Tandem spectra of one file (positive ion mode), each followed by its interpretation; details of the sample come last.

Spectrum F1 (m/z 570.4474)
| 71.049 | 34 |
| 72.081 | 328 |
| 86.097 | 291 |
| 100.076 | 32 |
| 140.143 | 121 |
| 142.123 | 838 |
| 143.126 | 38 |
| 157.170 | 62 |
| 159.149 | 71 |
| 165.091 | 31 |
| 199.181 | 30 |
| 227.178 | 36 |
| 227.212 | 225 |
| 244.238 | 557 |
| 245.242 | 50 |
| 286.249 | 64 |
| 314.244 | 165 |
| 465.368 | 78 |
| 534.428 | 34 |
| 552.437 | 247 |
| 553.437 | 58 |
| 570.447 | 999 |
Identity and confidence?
Ion C31H60N3O6+, likely [M+H]+ of C31H59N3O6; structure open. Class: Fatty Acyls. Confidence 0.70. RT = 4.5 min.
Peak assignments: 71.049 = C4H7O+ | 72.081 = C4H10N+ | 86.097 = C5H12N+ | 140.143 = C9H18N+ | 142.123 = C8H16NO+ | 157.170 = C9H21N2+ | 159.149 = C8H19N2O+ | 227.212 = C13H27N2O+ | 244.238 = C13H30N3O+ | 286.249 = C15H32N3O2+ | 314.244 = C16H32N3O3+ | 465.368 = C27H49N2O4+ | 552.437 = C31H58N3O5+ | 570.447 = C31H60N3O6+ precursor

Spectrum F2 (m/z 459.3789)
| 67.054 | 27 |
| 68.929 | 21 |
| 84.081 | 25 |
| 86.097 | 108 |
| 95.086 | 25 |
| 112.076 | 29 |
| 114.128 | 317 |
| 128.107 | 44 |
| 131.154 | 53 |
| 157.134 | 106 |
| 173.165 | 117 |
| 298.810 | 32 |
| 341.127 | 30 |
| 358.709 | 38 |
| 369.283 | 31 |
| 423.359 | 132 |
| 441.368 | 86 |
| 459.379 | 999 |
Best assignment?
Best ion formula, uncertain: C25H51N2O5+. Confidence 0.88. RT = 4.2 min.
Peak assignments: 67.054 = C5H7+ | 84.081 = C5H10N+ | 86.097 = C5H12N+ | 95.086 = C7H11+ | 112.076 = C6H10NO+ | 114.128 = C7H16N+ | 128.107 = C7H14NO+ | 131.154 = C7H19N2+ | 157.134 = C8H17N2O+ | 173.165 = C9H21N2O+ | 423.359 = C25H47N2O3+ | 441.368 = C25H49N2O4+ | 459.379 = C25H51N2O5+ precursor

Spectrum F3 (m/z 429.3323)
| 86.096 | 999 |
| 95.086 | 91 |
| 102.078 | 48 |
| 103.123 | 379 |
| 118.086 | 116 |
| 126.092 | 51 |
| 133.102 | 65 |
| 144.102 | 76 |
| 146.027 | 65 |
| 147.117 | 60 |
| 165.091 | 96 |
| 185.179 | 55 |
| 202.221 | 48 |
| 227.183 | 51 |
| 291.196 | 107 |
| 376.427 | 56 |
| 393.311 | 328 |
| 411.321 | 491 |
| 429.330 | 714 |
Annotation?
Best ion formula, uncertain: C23H45N2O5+. Confidence 0.70. RT = 4.2 min.
Structure candidates for C23H44N2O5 [M+H]+, most likely first: NCCCCCNC(=O)CCCCCCCC(O)C(O)CC=CCCCCC(=O)O (in silico) 7% | CCNCC(O)(CCCCCCCC(CC=O)CC1CCC(O)C(C)N1)CC(=O)O 4% | not listed 89%
Peak assignments: 86.096 = C5H12N+ | 95.086 = C7H11+ | 103.123 = C5H15N2+ | 118.086 = C5H12NO2+ | 126.092 = C7H12NO+ | 133.102 = C10H13+ | 144.102 = C7H14NO2+ | 147.117 = C11H15+ | 165.091 = C10H13O2+ | 393.311 = C23H41N2O3+ | 411.321 = C23H43N2O4+ | 429.330 = C23H45N2O5+ precursor

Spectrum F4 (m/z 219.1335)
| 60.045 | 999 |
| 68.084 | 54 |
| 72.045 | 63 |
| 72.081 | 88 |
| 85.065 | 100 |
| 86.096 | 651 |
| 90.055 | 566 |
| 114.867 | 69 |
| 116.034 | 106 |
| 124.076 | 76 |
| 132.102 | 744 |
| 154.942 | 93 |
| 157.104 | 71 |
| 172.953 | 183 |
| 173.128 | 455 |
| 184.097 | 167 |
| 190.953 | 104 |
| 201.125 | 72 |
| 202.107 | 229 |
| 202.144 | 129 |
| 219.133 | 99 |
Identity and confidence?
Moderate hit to Serylleucine, CC(C)CC(NC(=O)C(N)CO)C(=O)O; C9H18N2O4 as [M+H]+. The formula is firmer than the structure. (Organic acids and derivatives / Carboxylic acids and derivatives). RT = 0.5 min.
Peak assignments: 60.045 = C2H6NO+ | 72.081 = C4H10N+ | 86.096 = C5H12N+ | 90.055 = C3H8NO2+ | 132.102 = C6H14NO2+ | 173.128 = C8H17N2O2+ | 184.097 = C9H14NO3+ | 202.107 = C9H16NO4+ | 219.133 = C9H19N2O4+ precursor

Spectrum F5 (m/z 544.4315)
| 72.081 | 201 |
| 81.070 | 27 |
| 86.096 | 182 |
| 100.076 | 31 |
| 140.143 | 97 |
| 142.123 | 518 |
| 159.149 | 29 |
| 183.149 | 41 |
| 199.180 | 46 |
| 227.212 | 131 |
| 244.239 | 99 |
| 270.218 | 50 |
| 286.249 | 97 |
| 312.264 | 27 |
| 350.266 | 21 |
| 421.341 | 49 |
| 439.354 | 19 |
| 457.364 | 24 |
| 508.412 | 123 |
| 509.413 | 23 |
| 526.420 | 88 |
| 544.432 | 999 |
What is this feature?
Ion C29H58N3O6+, likely [M+H]+ of C29H57N3O6; structure open. Confidence 0.72. RT = 4.0 min.
Peak assignments: 72.081 = C4H10N+ | 81.070 = C6H9+ | 86.096 = C5H12N+ | 100.076 = C5H10NO+ | 140.143 = C9H18N+ | 142.123 = C8H16NO+ | 159.149 = C8H19N2O+ | 183.149 = C10H19N2O+ | 199.180 = C11H23N2O+ | 227.212 = C13H27N2O+ | 244.239 = C13H30N3O+ | 270.218 = C14H28N3O2+ | 286.249 = C15H32N3O2+ | 312.264 = C17H34N3O2+ | 457.364 = C25H49N2O5+ | 508.412 = C29H54N3O4+ | 526.420 = C29H56N3O5+ | 544.432 = C29H58N3O6+ precursor

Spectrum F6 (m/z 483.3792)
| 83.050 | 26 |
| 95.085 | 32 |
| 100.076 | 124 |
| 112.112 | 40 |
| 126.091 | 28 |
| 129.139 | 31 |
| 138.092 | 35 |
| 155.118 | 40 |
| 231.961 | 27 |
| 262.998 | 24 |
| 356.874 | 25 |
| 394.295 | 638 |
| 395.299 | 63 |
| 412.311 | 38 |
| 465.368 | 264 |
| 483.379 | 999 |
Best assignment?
Best ion formula, uncertain: C27H51N2O5+. Confidence 0.67. RT = 4.5 min.
Peak assignments: 95.085 = C7H11+ | 100.076 = C5H10NO+ | 112.112 = C7H14N+ | 126.091 = C7H12NO+ | 129.139 = C7H17N2+ | 138.092 = C8H12NO+ | 155.118 = C8H15N2O+ | 394.295 = C23H40NO4+ | 465.368 = C27H49N2O4+ | 483.379 = C27H51N2O5+ precursor

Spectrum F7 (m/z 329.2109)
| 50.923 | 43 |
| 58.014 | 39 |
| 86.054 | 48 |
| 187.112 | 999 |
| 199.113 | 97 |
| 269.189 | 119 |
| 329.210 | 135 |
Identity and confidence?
Ion C21H29O3+, likely [M+H]+ of C21H28O3; structure open. Class: Prenol lipids. Confidence 0.97. RT = 7.0 min.
Structure candidates for C21H28O3 [M+H]+, most likely first: methyl 7-oxodehydroabietate, COC(=O)C1(C)CCCC2(C)c3ccc(C(C)C)cc3C(=O)CC12 49% | COC(=O)C1(C)CCCC2(C)c3cc(O)c(C(C)C)cc3C=CC12 14% | C=C(C)c1cc(O)cc2c1CCC1C(C)(C(=O)OC)CCCC21C 6% | not listed 31%
Peak assignments: 187.112 = C13H15O+ | 329.210 = C21H29O3+ precursor

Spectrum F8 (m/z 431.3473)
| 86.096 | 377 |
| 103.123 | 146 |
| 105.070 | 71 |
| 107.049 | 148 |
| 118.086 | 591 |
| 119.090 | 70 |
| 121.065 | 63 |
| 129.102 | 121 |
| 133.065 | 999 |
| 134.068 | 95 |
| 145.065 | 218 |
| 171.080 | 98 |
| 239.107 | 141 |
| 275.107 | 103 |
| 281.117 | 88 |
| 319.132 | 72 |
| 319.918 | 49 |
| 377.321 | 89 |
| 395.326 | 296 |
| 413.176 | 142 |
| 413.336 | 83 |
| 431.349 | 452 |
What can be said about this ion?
Best formula C23H46N2O5 as [M+H]+; not identified further. RT = 4.1 min.
Peak assignments: 86.096 = C5H12N+ | 103.123 = C5H15N2+ | 105.070 = C8H9+ | 107.049 = C7H7O+ | 118.086 = C5H12NO2+ | 121.065 = C8H9O+ | 129.102 = C6H13N2O+ | 133.065 = C9H9O+ | 145.065 = C10H9O+ | 171.080 = C12H11O+ | 395.326 = C23H43N2O3+ | 413.336 = C23H45N2O4+ | 431.349 = C23H47N2O5+ precursor

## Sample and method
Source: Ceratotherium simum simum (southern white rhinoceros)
Mass spectrometer: Q Exactive
Study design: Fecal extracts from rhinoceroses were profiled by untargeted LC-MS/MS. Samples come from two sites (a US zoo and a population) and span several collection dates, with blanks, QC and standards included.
Setting: zoo
Latitude and longitude as deposited: 32.88 N, 117.23 W
Material: feces
Method: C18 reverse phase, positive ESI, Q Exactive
Extract: methanol-water (1:1)
Health: healthy
Sex: female
Data set: SD Zoo - Rhino fecal samples 2019
